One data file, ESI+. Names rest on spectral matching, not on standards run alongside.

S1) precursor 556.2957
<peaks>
83.0493 68 "C5H7O+"
111.0445 91 "C6H7O2+"
122.0966 59
129.0545 142 "C6H9O3+"
155.0703 999 "C8H11O3+"
165.0916 50 "C10H13O2+"
173.0808 617 "C8H13O4+"
199.0973 63
217.1068 656 "C10H17O5+"
230.1392 49 "C11H20NO4+"
261.1335 193 "C12H21O6+"
389.1883 84
408.2592 53 "C19H38NO8+"
433.2085 132
</peaks>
C24H46NO13+; most likely C24H42O13 as [M+NH4]+. No structure assigned. Confidence 0.94. Eluted at 10.0 min.
Possible structures for C24H42O13 [M+NH4]+ (probability): O=C(CCCCC(=O)OCCOCCOC(=O)CCCCC(=O)OCCOCCO)OCCOCCO (in silico) 0.18 | not listed 0.82

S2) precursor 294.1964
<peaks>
94.0649 17 "C6H8N+"
100.1118 27 "C6H14N+"
119.0602 77 "C7H7N2+"
188.0932 6
195.0916 49 "C13H11N2+ (C6H13N lost)"
201.1388 10
212.1182 253 "C13H14N3+ (C6H10 lost)"
294.1964 999 "C19H24N3+ (precursor)"
</peaks>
C19H24N3+; most likely C19H23N3 as [M+H]+. No structure assigned. Likely class: Benzene and substituted derivatives. Confidence 0.98. Eluted at 10.0 min.
Possible structures for C19H23N3 [M+H]+ (probability): 2-cyclohexyl-1,3-diphenylguanidine, c1ccc(NC(=NC2CCCCC2)Nc2ccccc2)cc1 0.30 | not listed 0.70

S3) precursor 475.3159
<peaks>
95.0853 63 "C7H11+"
110.0960 31 "C7H12N+"
123.0806 30 "C8H11O+"
140.1067 32 "C8H14NO+"
180.1023 33 "C10H14NO2+"
197.1285 26 "C10H17N2O2+"
229.1575 76 "C16H21O+"
247.1688 82 "C16H23O2+"
276.1957 208 "C17H26NO2+"
295.2005 41 "C16H27N2O3+"
309.2169 90 "C17H29N2O3+"
323.2312 38
411.3008 30 "C26H39N2O2+ (CH2O2 + H2O lost)"
429.3099 30 "C26H41N2O3+ (CH2O2 lost)"
439.2963 32 "C27H39N2O3+ (2 H2O lost)"
447.3218 34 "C26H43N2O4+ (CO lost)"
457.3058 325 "C27H41N2O4+ (H2O lost)"
475.3165 999 "C27H43N2O5+ (precursor)"
</peaks>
Ion formula C27H43N2O5+; adduct and structure open. Confidence 0.96. Eluted at 10.3 min.

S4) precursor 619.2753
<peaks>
315.1344 25
317.1497 33
348.1699 34
363.1936 54
406.1765 38
407.1823 47
434.2067 71 "C25H28N3O4+"
435.2143 69
436.2226 999 "C25H30N3O4+"
437.2258 139
479.2030 24
480.2124 719 "C26H30N3O6+"
481.2155 102
557.2766 40
575.2838 23
601.2641 71 "C33H37N4O7+ (H2O lost)"
619.2761 104 "C33H39N4O8+ (precursor)"
</peaks>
C33H39N4O8+; most likely C33H38N4O8 as [M+H]+. No structure assigned. Confidence 0.91. Eluted at 10.5 min.

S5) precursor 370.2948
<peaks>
72.0805 763 "C4H10N+"
81.0697 66 "C6H9+"
98.0962 53 "C6H12N+"
123.1167 390 "C9H15+"
154.1589 79 "C10H20N+"
217.1432 73
232.0975 15
264.1230 85
274.1078 15
296.1508 28
306.1353 30
310.1672 23
338.1585 35
370.2963 999 "C21H40NO4+ (precursor)"
</peaks>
[M+H]+ of C21H39NO4. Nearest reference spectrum Methyl 1,2,2,6,6-pentamethyl-4-piperidinyl sebacate, COC(=O)CCCCCCCCC(=O)OC1CC(C)(C)N(C)C(C)(C)C1; the fit is partial, so an isomer is as likely. Eluted at 10.7 min.

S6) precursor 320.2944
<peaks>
58.0649 23 "C3H8N+"
91.0540 222 "C7H7+"
92.0574 8
176.0706 15
210.2219 7
212.2373 22 "C14H30N+"
226.2166 11
227.2198 23
228.2323 317 "C14H30NO+ (C7H8 lost)"
320.2947 999 "C21H38NO+ (precursor)"
</peaks>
C21H38NO+; most likely C21H38NO as [M]+. No structure assigned. Confidence 0.93. Eluted at 10.7 min.
Possible structures for C21H38NO [M]+ (probability): benzyl-(12-hydroxydodecyl)-dimethylazanium, C[N+](C)(CCCCCCCCCCCCO)Cc1ccccc1 0.48 | benzyl-(2-hydroxydodecyl)-dimethylazanium, CCCCCCCCCCC(O)C[N+](C)(C)Cc1ccccc1 0.12 | benzyl-(11-hydroxydodecyl)-dimethylazanium, CC(O)CCCCCCCCCC[N+](C)(C)Cc1ccccc1 0.10 | not listed 0.30

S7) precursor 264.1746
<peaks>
118.0650 345 "C8H8N+"
125.0837 16
130.0650 21 "C9H8N+"
131.0733 10
132.0814 7
144.0807 13
147.1173 12
264.1748 999 "C19H22N+ (precursor)"
</peaks>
Ion formula C19H22N+; adduct and structure open. Confidence 0.99. Eluted at 10.7 min.
Possible structures for C19H21N [M+H]+ (probability): 3-(5-phenylpentyl)-1H-indole, c1ccc(CCCCCc2c[nH]c3ccccc23)cc1 0.18 | not listed 0.82

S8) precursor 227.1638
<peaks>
100.1116 30
121.1009 25
153.0907 40 "C9H13O2+ (C4H10O lost)"
157.1015 21
171.1165 24
185.0946 26
199.1117 43
209.1533 999 "C13H21O2+ (H2O lost)"
</peaks>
C13H23O3+; most likely C13H22O3 as [M+H]+. No structure assigned. Confidence 0.94. Eluted at 11.2 min.

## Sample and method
Source given for the study: environmental samples
MS platform: Q Exactive
Preparation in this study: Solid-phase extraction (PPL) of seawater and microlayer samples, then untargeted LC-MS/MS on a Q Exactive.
Sample: setting: seaspray mesocosm; extract: solid-phase extraction (PPL); material: total organic matter
Title: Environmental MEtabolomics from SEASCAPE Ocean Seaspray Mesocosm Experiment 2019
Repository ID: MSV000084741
